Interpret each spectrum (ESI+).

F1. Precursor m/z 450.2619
DOMINANT (30-100%): 309.242 [C19H33O3+ (loss of C2H8NO4P)]
INTERMEDIATE (5-30%): 81.070 [C6H9+]	95.086 [C7H11+]	109.101 [C8H13+]	235.206 [C16H27O+]	278.248 [C18H32NO+ (loss of C3H9O6P)]
MINOR (0-5%): 93.070 [C7H9+]	107.086	121.101 [C9H13+]	123.117	133.101 [C10H13+]	135.117	147.117	155.011 [C3H8O5P+]	217.195	432.252
Annotation: lysophosphatidylethanolamine; LPE 16:2; C21H40NO7P; [M+H]+. Elutes at 570 s.

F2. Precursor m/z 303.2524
DOMINANT (30-100%): 81.070 [C6H9+]	85.101 [C6H13+]	95.086 [C7H11+]	109.101 [C8H13+ (loss of C9H22O4)]	211.206 [C14H27O+ (loss of C3H8O3)]	285.242 [C17H33O3+ (loss of H2O)]
INTERMEDIATE (5-30%): 83.086 [C6H11+]	97.101 [C7H13+]	111.117 [C8H15+ (loss of C9H20O4)]	123.117 [C9H15+ (loss of C8H20O4)]	137.133 [C10H17+ (loss of C7H18O4)]	229.216 [C14H29O2+ (loss of C3H6O2)]
MINOR (0-5%): 75.044 [C3H7O2+]	89.060	103.075 [C5H11O2+]	151.148 [C11H19+ (loss of C6H16O4)]	193.195 [C14H25+ (loss of C3H10O4)]
Annotation: Tentative: MG 14:0 (C17H34O4, [M+H]+). Elutes at 576 s.

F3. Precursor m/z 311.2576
DOMINANT (30-100%): 81.070 [C6H9+]	83.086 [C6H11+]	95.086 [C7H11+]	311.258 [C19H35O3+ precursor]
INTERMEDIATE (5-30%): 79.055 [C6H7+]	91.055 [C7H7+]	93.070 [C7H9+]	97.065 [C6H9O+]	97.101 [C7H13+]	107.086 [C8H11+]	109.101 [C8H13+]	111.081 [C7H11O+]	111.117 [C8H15+]	119.086 [C9H11+ (loss of C10H24O3)]	121.101 [C9H13+ (loss of C10H22O3)]	123.117 [C9H15+ (loss of C10H20O3)]	125.096 [C8H13O+ (loss of C11H22O2)]	133.101 [C10H13+ (loss of C9H22O3)]	135.117 [C10H15+ (loss of C9H20O3)]	137.133 [C10H17+ (loss of C9H18O3)]	149.133 [C11H17+ (loss of C8H18O3)]	171.117 [C13H15+ (loss of C6H20O3)]
Annotation: Composition C19H35O3+; not identified further. Likely class: Glycerolipids. Confidence 1.00. Elutes at 571 s.

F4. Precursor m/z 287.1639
DOMINANT (30-100%): 121.101 [C9H13+ (loss of C9H10O3)]	137.060 [C8H9O2+ (loss of C10H14O)]	149.096 [C10H13O+ (loss of C8H10O2)]	287.164 [C18H23O3+ precursor]
INTERMEDIATE (5-30%): 93.070 [C7H9+ (loss of C11H14O3)]	105.070 [C8H9+ (loss of C10H14O3)]	107.086 [C8H11+ (loss of C10H12O3)]	139.076 [C8H11O2+ (loss of C10H12O)]	245.154 [C16H21O2+ (loss of C2H2O)]
MINOR (0-5%): 79.054	95.049	109.101 [C8H13+ (loss of C10H10O3)]	123.081	227.143	269.154
Annotation: Tentative composition C18H23O3+. Confidence 0.88. Elutes at 570 s.

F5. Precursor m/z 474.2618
DOMINANT (30-100%): 333.243 [C21H33O3+ (loss of C2H8NO4P)]
INTERMEDIATE (5-30%): 79.055 [C6H7+]	81.070 [C6H9+]	86.097	91.054 [C7H7+]	93.070 [C7H9+]	95.086 [C7H11+]	105.070 [C8H9+]	107.086 [C8H11+]	109.101 [C8H13+]	119.086 [C9H11+]	121.101 [C9H13+]	129.055 [C6H9O3+]	131.085 [C10H11+]	133.101 [C10H13+]	147.117 [C11H15+]	161.133 [C12H17+]	175.148 [C13H19+]	197.120 [C14H15N+•]	241.195 [C18H25+]	259.206 [C18H27O+]	302.248 [C20H32NO+ (loss of C3H9O6P)]
Annotation: [M+H]+ of LPE 18:4, C23H40NO7P (rule-based lipid annotation). Elutes at 572 s.

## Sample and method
Sample origin: Pseudo-nitzschia hasleana
Acquired on: Q-Exactive
Extract: unfiltered
Material: culture dissolved organic matter
Project: Pseudonitzschia Metabolomes
